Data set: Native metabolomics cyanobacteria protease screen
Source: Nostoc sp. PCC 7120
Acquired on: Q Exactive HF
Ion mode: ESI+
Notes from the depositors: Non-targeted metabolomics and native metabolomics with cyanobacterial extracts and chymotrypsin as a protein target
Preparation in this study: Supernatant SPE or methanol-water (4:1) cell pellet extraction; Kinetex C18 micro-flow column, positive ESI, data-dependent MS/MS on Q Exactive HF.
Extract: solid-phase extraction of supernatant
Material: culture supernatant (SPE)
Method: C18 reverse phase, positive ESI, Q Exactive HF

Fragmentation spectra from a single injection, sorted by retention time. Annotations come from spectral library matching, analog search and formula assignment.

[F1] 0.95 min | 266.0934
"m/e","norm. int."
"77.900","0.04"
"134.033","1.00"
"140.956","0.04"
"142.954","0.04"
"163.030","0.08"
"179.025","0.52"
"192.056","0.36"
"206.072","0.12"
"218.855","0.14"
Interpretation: The ion is C10H17N3NaO2S+. This ion alone may not settle the call.
Annotated peaks: 134.033 C4H5N3NaO+ (C6H12OS lost); 163.030 C6H8N2NaS+ (C4H9NO2 lost); 179.025 C6H8N2NaOS+ (C4H9NO lost); 192.056 C7H11N3NaS+ (C3H6O2 lost); 206.072 C8H13N3NaS+ (C2H4O2 lost)

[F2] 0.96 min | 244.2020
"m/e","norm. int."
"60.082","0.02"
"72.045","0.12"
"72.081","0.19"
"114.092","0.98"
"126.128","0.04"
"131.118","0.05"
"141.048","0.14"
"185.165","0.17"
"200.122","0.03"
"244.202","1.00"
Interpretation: The ion is C12H26N3O2+.
Annotated peaks: 72.045 C3H6NO+ (C9H20N2O lost); 72.081 C4H10N+ (C8H16N2O2 lost); 114.092 C6H12NO+ (C6H14N2O lost); 126.128 C8H16N+ (C4H10N2O2 lost); 131.118 C6H15N2O+ (C6H11NO lost); 185.165 C10H21N2O+ (C2H5NO lost); 244.202 C12H26N3O2+ (precursor)

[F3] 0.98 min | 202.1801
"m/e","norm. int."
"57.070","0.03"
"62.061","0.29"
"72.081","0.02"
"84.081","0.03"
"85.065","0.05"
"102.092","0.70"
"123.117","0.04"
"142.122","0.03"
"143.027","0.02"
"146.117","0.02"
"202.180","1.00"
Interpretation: Neutral formula C11H23NO2 ([M+H]+); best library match 4-Hydroxy-1-(2-hydroxyethyl)-2,2,6,6-tetramethylpiperidine, SMILES CC1(C)CC(O)CC(C)(C)N1CCO.
Annotated peaks: 57.070 C4H9+ (C7H15NO2 lost); 62.061 C2H8NO+ (C9H16O lost); 84.081 C5H10N+ tetrahydropyridinium (piperidine type); 85.065 C5H9O+ (C6H15NO lost); 102.092 C5H12NO+ (C6H12O lost); 123.117 C9H15+ (C2H9NO2 lost); 146.117 C7H16NO2+ (C4H8 lost); 202.180 C11H24NO2+ (precursor)

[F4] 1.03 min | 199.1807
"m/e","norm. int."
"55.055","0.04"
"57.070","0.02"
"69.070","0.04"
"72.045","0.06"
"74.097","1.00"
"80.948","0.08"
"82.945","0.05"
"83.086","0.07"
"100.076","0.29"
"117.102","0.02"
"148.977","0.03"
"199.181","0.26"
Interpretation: Likely formula C11H22N2O ([M+H]+, ion C11H23N2O+).
Annotated peaks: 55.055 C4H7+ (C7H16N2O lost); 72.045 C3H6NO+ (C8H17N lost); 74.097 C4H12N+ (C7H11NO lost); 83.086 C6H11+ (C5H12N2O lost); 100.076 C5H10NO+ (C6H13N lost); 199.181 C11H23N2O+ (precursor)
Ranked candidates for C11H22N2O [M+H]+: 3-cyclohexyl-1,1-diethylurea, CCN(CC)C(=O)NC1CCCCC1 (0.20); something else (0.80)

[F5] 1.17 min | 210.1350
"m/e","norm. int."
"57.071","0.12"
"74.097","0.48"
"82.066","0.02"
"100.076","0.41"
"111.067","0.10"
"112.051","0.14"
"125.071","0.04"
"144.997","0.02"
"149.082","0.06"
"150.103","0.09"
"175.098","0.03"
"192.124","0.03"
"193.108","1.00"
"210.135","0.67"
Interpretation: Likely formula C9H15N5O ([M+H]+, ion C9H16N5O+).
Annotated peaks: 57.071 C4H9+ (C5H7N5O lost); 74.097 C4H12N+ (C5H4N4O lost); 100.076 C5H10NO+ (C4H6N4 lost); 111.067 C4H7N4+ (C5H9NO lost); 112.051 C4H6N3O+ (C5H10N2 lost); 125.071 C6H9N2O+ (C3H7N3 lost); 149.082 C7H9N4+ (C2H7NO lost); 150.103 C8H12N3+ (CH4N2O lost); 193.108 C9H13N4O+ (NH3 lost); 210.135 C9H16N5O+ (precursor)
Ranked candidates for C9H15N5O [M+H]+: 5-[(4-aminopyrimidin-2-yl)amino]pentanamide, NC(=O)CCCCNc1nccc(N)n1 (0.15); something else (0.85)

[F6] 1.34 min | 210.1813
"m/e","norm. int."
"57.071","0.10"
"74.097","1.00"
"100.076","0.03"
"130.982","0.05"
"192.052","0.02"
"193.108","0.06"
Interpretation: Unknown.

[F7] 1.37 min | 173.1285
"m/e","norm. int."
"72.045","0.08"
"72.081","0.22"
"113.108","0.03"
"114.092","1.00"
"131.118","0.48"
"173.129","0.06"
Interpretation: [M+H]+, C8H16N2O2, CC(=O)NCCCCNC(C)=O, N-(4-acetamidobutyl)acetamide [level 2].
Annotated peaks: 72.045 C3H6NO+ (C5H11NO lost); 72.081 C4H10N+ (C4H7NO2 lost); 113.108 C6H13N2+ (C2H4O2 lost); 114.092 C6H12NO+ (*CCCCNC(C)=O); 131.118 C6H15N2O+ (C2H2O lost); 173.129 C8H17N2O2+ (precursor)

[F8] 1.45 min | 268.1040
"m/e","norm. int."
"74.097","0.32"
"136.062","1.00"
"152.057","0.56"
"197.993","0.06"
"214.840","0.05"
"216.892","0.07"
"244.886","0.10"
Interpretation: The ion is C10H14N5O4+.
Annotated peaks: 136.062 C5H6N5+ (C5H8O4 lost); 152.057 C5H6N5O+ (C5H8O3 lost)
Ranked candidates for C10H13N5O4 [M+H]+: 2-(hydroxymethyl)-5-(2-imino-1H-purin-9-yl)oxolane-3,4-diol, N=c1nc2c(c[nH]1)ncn2C1OC(CO)C(O)C1O (0.11); 2-(6-aminopurin-9-yl)oxane-3,4,5-triol, Nc1ncnc2c1ncn2C1OCC(O)C(O)C1O (0.05); Adenosine, Nc1ncnc2c1ncn2C1OC(CO)C(O)C1O (0.04); something else (0.80)

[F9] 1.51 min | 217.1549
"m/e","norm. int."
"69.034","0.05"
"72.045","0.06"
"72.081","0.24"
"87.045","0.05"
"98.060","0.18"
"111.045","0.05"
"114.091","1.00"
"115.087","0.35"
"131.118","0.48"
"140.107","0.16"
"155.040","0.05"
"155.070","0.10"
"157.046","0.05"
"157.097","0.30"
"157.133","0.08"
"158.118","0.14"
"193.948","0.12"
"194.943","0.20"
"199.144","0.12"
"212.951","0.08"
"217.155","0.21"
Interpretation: Likely formula C10H20N2O3 ([M+H]+, ion C10H21N2O3+).
Annotated peaks: 69.034 C4H5O+ (C6H16N2O2 lost); 72.045 C3H6NO+ (C7H15NO2 lost); 72.081 C4H10N+ (C6H11NO3 lost); 87.045 C4H7O2+ (C6H14N2O lost); 98.060 C5H8NO+ (C5H13NO2 lost); 111.045 C6H7O2+ (C4H14N2O lost); 114.091 C6H12NO+ (C4H9NO2 lost); 115.087 C5H11N2O+ (C5H10O2 lost); 131.118 C6H15N2O+ (C4H6O2 lost); 140.107 C8H14NO+ (C2H7NO2 lost); 157.097 C7H13N2O2+ (C3H8O lost); 157.133 C8H17N2O+ (C2H4O2 lost); 158.118 C8H16NO2+ (C2H5NO lost); 199.144 C10H19N2O2+ (H2O lost); 217.155 C10H21N2O3+ (precursor)
Ranked candidates for C10H20N2O3 [M+H]+: CC(=O)NCCCCNC(=O)CC(C)O (in silico) (0.23); something else (0.77)

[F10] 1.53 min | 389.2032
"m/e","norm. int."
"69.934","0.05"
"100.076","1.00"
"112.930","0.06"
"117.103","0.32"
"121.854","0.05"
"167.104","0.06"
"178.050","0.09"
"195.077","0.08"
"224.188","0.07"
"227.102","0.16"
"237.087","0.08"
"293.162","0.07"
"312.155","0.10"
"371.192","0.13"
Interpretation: Likely formula C16H28N4O7 ([M+H]+, ion C16H29N4O7+).
Annotated peaks: 100.076 C5H10NO+; 117.103 C5H13N2O+; 167.104 C5H15N2O4+; 178.050 C9H8NO3+; 195.077 C9H11N2O3+ (C7H18N2O4 lost); 227.102 C10H15N2O4+ (C6H14N2O3 lost); 293.162 C14H21N4O3+ (C2H8O4 lost); 371.192 C16H27N4O6+ (H2O lost)
Ranked candidates for C16H28N4O7 [M+H]+: CC(=O)NCCCNC(=O)CC(O)(CC(=O)NCCCNC(C)=O)C(=O)O (in silico) (0.21); something else (0.79)

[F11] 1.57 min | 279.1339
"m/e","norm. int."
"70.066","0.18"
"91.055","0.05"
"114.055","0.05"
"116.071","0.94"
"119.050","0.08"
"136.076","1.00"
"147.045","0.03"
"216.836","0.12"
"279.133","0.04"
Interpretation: Putatively tyrosyl-proline (C14H18N2O4, [M+H]+): NC(Cc1ccc(O)cc1)C(=O)N1CCCC1C(=O)O.
Annotated peaks: 70.066 C4H8N+ pyrrolinium (proline/pyrrolidine immonium); 91.055 C7H7+ benzyl/tropylium; 114.055 C5H8NO2+ (*N1CCCC1C(=O)O); 116.071 C5H10NO2+ (*N1CCCC1C(=O)O); 119.050 C8H7O+ (C6H12N2O3 lost); 136.076 C8H10NO+ tyrosine immonium; 147.045 C9H7O2+ (C5H12N2O2 lost); 279.133 C14H19N2O4+ (precursor)

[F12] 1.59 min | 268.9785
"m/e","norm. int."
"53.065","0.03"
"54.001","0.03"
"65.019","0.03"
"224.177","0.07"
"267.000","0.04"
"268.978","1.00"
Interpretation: No confident match or formula.

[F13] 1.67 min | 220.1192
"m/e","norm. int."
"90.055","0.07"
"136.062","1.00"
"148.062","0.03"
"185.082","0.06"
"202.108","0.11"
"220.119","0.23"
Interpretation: Zeatin, CC(=CCNc1nc[nH]c2ncnc1-2)CO; C10H13N5O, [M+H]+. No standard was run.
Annotated peaks: 136.062 C5H6N5+ protonated adenine; 185.082 C10H9N4+ (H2O + NH3 lost); 202.108 C10H12N5+ (H2O lost); 220.119 C10H14N5O+ (precursor)
Ranked candidates for C10H13N5O [M+H]+: Zeatin, CC(=CCNc1nc[nH]c2ncnc1-2)CO (0.93); something else (0.07)

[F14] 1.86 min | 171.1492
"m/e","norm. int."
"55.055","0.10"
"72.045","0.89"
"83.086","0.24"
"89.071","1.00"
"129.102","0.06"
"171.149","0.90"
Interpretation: Likely formula C9H18N2O ([M+H]+, ion C9H19N2O+).
Annotated peaks: 55.055 C4H7+ (C5H12N2O lost); 72.045 C3H6NO+ (C6H13N lost); 83.086 C6H11+ (C3H8N2O lost); 89.071 C3H9N2O+ (C6H10 lost); 129.102 C6H13N2O+ (C3H6 lost); 171.149 C9H19N2O+ (precursor)
Ranked candidates for C9H18N2O [M+H]+: 3-Cyclohexyl-1,1-dimethylurea, CN(C)C(=O)NC1CCCCC1 (0.28); something else (0.72)

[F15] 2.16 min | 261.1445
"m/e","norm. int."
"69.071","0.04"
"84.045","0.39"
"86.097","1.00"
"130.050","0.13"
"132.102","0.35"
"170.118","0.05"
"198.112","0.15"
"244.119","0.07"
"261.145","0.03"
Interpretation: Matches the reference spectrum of gamma-Glutamylleucine. Formula C11H20N2O5, ion [M+H]+, structure CC(C)CC(NC(=O)CCC(N)C(=O)O)C(=O)O. Regioisomers cannot be ruled out by MS2.
Annotated peaks: 84.045 C4H6NO+ (C7H15NO4 lost); 86.097 C5H12N+ (C6H9NO5 lost); 130.050 C5H8NO3+ (C6H13NO2 lost); 132.102 C6H14NO2+ (C5H7NO3 lost); 170.118 C9H16NO2+ (C2H5NO3 lost); 198.112 C10H16NO3+ (CH5NO2 lost); 244.119 C11H18NO5+ (NH3 lost); 261.145 C11H21N2O5+ (precursor)

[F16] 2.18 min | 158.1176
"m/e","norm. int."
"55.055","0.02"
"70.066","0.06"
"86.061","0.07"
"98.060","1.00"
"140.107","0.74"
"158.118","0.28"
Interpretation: Likely formula C8H15NO2 ([M+H]+, ion C8H16NO2+).
Annotated peaks: 70.066 C4H8N+ (C4H8O2 lost); 86.061 C4H8NO+ (C4H8O lost); 98.060 C5H8NO+ (C3H8O lost); 140.107 C8H14NO+ (H2O lost); 158.118 C8H16NO2+ (precursor)
Ranked candidates for C8H15NO2 [M+H]+: 1-(4-hydroxybutyl)pyrrolidin-2-one, O=C1CCCN1CCCCO (0.43); something else (0.57)

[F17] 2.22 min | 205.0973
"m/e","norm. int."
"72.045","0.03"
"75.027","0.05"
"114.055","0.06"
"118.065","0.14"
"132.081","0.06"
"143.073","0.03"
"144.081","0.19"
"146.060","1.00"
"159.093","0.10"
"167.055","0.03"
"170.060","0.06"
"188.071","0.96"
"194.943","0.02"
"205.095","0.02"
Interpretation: [M+H]+, C11H12N2O2, NC(Cc1c[nH]c2ccccc12)C(=O)O, Tryptophan [level 2] The isomer O=C(O)CNCc1c[nH]c2ccccc12 fits about as well.
Annotated peaks: 118.065 C8H8N+ (C3H5NO2 lost); 132.081 C9H10N+ (C2H3NO2 lost); 144.081 C10H10N+ (CH3NO2 lost); 146.060 C9H8NO+ (C2H5NO lost); 159.093 C10H11N2+ (CH2O2 lost); 170.060 C11H8NO+ (H2O + NH3 lost); 188.071 C11H10NO2+ (NH3 lost)

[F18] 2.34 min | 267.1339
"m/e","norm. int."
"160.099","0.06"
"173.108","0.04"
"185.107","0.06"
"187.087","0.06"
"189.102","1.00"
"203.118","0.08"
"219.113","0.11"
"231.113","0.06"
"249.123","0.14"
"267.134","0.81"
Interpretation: Likely formula C13H18N2O4 ([M+H]+, ion C13H19N2O4+).
Annotated peaks: 185.107 C12H13N2+ (CH6O4 lost); 187.087 C11H11N2O+ (C2H8O3 lost); 189.102 C11H13N2O+ (C2H6O3 lost); 203.118 C12H15N2O+ (CH2O2 + H2O lost); 219.113 C12H15N2O2+ (CH4O2 lost); 231.113 C13H15N2O2+ (2 H2O lost); 249.123 C13H17N2O3+ (H2O lost); 267.134 C13H19N2O4+ (precursor)
Ranked candidates for C13H18N2O4 [M+H]+: Cc1cc2nc(C(O)C(O)C(O)CO)[nH]c2cc1C (in silico) (0.20); something else (0.80)

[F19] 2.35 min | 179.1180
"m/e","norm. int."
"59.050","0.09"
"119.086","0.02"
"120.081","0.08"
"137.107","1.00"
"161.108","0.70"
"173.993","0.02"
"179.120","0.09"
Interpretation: The ion is C10H15N2O+.
Annotated peaks: 59.050 C3H7O+ (C7H8N2 lost); 120.081 C8H10N+ (C2H5NO lost); 137.107 C8H13N2+ (C2H2O lost); 161.108 C10H13N2+ (H2O lost); 179.120 C10H15N2O+ (precursor)

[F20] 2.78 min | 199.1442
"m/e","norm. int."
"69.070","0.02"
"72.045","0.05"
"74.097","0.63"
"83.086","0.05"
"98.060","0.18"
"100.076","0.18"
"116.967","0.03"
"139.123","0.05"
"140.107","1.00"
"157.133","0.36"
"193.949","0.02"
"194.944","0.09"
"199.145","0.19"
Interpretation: The ion is C10H19N2O2+.
Annotated peaks: 72.045 C3H6NO+ (C7H13NO lost); 74.097 C4H12N+ (C6H7NO2 lost); 83.086 C6H11+ (C4H8N2O2 lost); 98.060 C5H8NO+ (C5H11NO lost); 100.076 C5H10NO+ (C5H9NO lost); 139.123 C8H15N2+ (C2H4O2 lost); 140.107 C8H14NO+ (C2H5NO lost); 157.133 C8H17N2O+ (C2H2O lost); 199.145 C10H19N2O2+ (precursor)

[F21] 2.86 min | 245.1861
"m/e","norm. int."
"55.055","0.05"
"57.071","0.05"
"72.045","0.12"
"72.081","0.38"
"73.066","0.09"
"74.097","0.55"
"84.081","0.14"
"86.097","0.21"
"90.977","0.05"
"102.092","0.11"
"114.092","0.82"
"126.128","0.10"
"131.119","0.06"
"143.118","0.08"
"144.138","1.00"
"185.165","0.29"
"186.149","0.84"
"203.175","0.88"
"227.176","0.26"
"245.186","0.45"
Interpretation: Likely formula C12H24N2O3 ([M+H]+, ion C12H25N2O3+).
Annotated peaks: 55.055 C4H7+ (C8H18N2O3 lost); 57.071 C4H9+ (C8H16N2O3 lost); 72.045 C3H6NO+ (C9H19NO2 lost); 72.081 C4H10N+ (C8H15NO3 lost); 73.066 C4H9O+ (C8H16N2O2 lost); 74.097 C4H12N+ (C8H13NO3 lost); 84.081 C5H10N+ (C7H15NO3 lost); 86.097 C5H12N+ (C7H13NO3 lost); 102.092 C5H12NO+ (C7H13NO2 lost); 114.092 C6H12NO+ (C6H13NO2 lost); 126.128 C8H16N+ (C4H9NO3 lost); 131.119 C6H15N2O+ (C6H10O2 lost); 143.118 C7H15N2O+ (C5H10O2 lost); 144.138 C8H18NO+ (C4H7NO2 lost); 185.165 C10H21N2O+ (C2H4O2 lost); 186.149 C10H20NO2+ (C2H5NO lost); 203.175 C10H23N2O2+ (C2H2O lost); 227.176 C12H23N2O2+ (H2O lost); 245.186 C12H25N2O3+ (precursor)

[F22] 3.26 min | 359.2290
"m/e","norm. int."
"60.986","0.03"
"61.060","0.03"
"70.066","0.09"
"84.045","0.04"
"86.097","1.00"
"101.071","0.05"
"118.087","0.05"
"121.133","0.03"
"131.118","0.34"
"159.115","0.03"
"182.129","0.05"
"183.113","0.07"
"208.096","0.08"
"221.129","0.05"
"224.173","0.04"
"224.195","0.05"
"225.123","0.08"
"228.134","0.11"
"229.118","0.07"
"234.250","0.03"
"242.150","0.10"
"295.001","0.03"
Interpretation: Likely formula C16H30N4O5 ([M+H]+, ion C16H31N4O5+).
Annotated peaks: 70.066 C4H8N+; 86.097 C5H12N+; 101.071 C4H9N2O+; 118.087 C5H12NO2+; 131.118 C6H15N2O+; 182.129 C9H16N3O+ (C7H15NO4 lost); 183.113 C9H15N2O2+ (C7H16N2O3 lost); 225.123 C11H17N2O3+ (C5H14N2O2 lost); 228.134 C10H18N3O3+ (C6H13NO2 lost); 229.118 C10H17N2O4+ (C6H14N2O lost); 242.150 C11H20N3O3+ (C5H11NO2 lost)
Ranked candidates for C16H30N4O5 [M+H]+: Ile-Gln-Val, CCC(C)C(N)C(=O)NC(CCC(N)=O)C(=O)NC(C(=O)O)C(C)C (0.19); Leu-Gln-Val, CC(C)CC(N)C(=O)NC(CCC(N)=O)C(=O)NC(C(=O)O)C(C)C (0.11); something else (0.70)

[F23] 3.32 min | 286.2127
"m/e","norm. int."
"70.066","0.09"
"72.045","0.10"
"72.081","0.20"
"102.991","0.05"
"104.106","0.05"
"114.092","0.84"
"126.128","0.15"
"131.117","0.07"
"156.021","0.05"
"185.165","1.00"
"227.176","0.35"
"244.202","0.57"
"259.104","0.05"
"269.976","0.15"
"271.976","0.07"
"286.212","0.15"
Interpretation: Likely formula C14H27N3O3 ([M+H]+, ion C14H28N3O3+). Likely class: Carboxylic acids and derivatives.
Annotated peaks: 70.066 C4H8N+; 72.045 C3H6NO+; 72.081 C4H10N+; 114.092 C6H12NO+ (C8H16N2O2 lost); 126.128 C8H16N+ (C6H12N2O3 lost); 131.117 C6H15N2O+ (C8H13NO2 lost); 185.165 C10H21N2O+ (C4H7NO2 lost); 227.176 C12H23N2O2+ (C2H5NO lost); 244.202 C12H26N3O2+ (C2H2O lost); 286.212 C14H28N3O3+ (precursor)
Ranked candidates for C14H27N3O3 [M+H]+: CC(=O)NCCCCN(CCCCNC(C)=O)C(C)=O (in silico) (0.11); 6-acetamido-N-(4-acetamidobutyl)hexanamide, CC(=O)NCCCCCC(=O)NCCCCNC(C)=O (0.06); CC(=O)NCCCCNCCCCN(C(C)=O)C(C)=O (in silico) (0.05); something else (0.78)

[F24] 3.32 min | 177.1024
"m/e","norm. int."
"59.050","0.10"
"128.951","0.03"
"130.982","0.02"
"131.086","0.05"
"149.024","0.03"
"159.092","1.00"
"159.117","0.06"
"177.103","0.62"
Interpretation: The ion is C10H13N2O+.
Annotated peaks: 59.050 C3H7O+ (C7H6N2 lost); 159.092 C10H11N2+ (H2O lost); 177.103 C10H13N2O+ (precursor)
Ranked candidates for C10H12N2O [M+H]+: 3-(1H-benzimidazol-2-yl)propan-1-ol, OCCCc1nc2ccccc2[nH]1 (0.18); something else (0.82)

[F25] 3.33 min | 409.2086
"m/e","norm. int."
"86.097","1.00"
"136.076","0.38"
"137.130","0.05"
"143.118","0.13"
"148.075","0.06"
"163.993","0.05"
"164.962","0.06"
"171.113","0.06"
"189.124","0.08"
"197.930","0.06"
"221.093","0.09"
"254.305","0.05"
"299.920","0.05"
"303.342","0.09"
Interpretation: Likely formula C19H28N4O6 ([M+H]+, ion C19H29N4O6+).
Annotated peaks: 86.097 C5H12N+; 136.076 C8H10NO+; 143.118 C7H15N2O+; 148.075 C9H10NO+; 171.113 C8H15N2O2+; 189.124 C8H17N2O3+; 221.093 C11H13N2O3+ (C8H16N2O3 lost)
